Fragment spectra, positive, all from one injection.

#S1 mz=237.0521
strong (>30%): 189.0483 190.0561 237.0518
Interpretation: C11H13N2S2+; most likely C11H12N2S2 as [M+H]+. No structure assigned. Elutes at 203 s.
Peaks:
  189.0483 C10H9N2S+ (loss of CH4S)
  190.0561 C10H10N2S+•
  237.0518 C11H13N2S2+ (precursor)

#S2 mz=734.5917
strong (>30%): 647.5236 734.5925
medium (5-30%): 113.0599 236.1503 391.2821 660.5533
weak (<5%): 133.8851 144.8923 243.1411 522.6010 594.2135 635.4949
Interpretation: Tentative composition C42H81NNaO7+. Elutes at 521 s.
Peaks:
  113.0599 C6H9O2+
  236.1503 C10H22NO5+
  391.2821 C22H40NaO4+
  660.5533 C39H75NNaO5+ (loss of C3H6O2)
  734.5925 C42H81NNaO7+ (precursor)

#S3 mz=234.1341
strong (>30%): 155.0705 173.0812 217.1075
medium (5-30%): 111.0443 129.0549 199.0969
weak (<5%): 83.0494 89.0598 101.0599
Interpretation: Ion formula C10H20NO5+; adduct and structure open. Elutes at 157 s.
Peaks:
  111.0443 C6H7O2+
  129.0549 C6H9O3+
  155.0705 C8H11O3+ (loss of C2H9NO2)
  173.0812 C8H13O4+ (loss of C2H7NO)
  199.0969 C10H15O4+ (loss of H2O + NH3)
  217.1075 C10H17O5+ (loss of NH3)

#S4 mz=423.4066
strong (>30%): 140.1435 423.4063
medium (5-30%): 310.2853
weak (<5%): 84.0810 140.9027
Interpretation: C25H51N4O+; most likely C25H50N4O as [M+H]+. No structure assigned. Elutes at 119 s.
Ranked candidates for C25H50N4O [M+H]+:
  CC1(C)CC(NCCCCCCN(C=O)C2CC(C)(C)NC(C)(C)C2)CC(C)(C)N1 (0.06)
  2,7-bis[(2,2,6,6-tetramethylpiperidin-4-yl)amino]heptanal, CC1(C)CC(NCCCCCC(C=O)NC2CC(C)(C)NC(C)(C)C2)CC(C)(C)N1 (0.05)
  not listed (0.89)
Peaks:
  84.0810 C5H10N+
  140.1435 C9H18N+
  310.2853 C18H36N3O+
  423.4063 C25H51N4O+ (precursor)

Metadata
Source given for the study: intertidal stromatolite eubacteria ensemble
Acquired on: Q Exactive
Preparation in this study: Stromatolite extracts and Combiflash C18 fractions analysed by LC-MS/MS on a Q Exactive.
Setting: intertidal pool
Project: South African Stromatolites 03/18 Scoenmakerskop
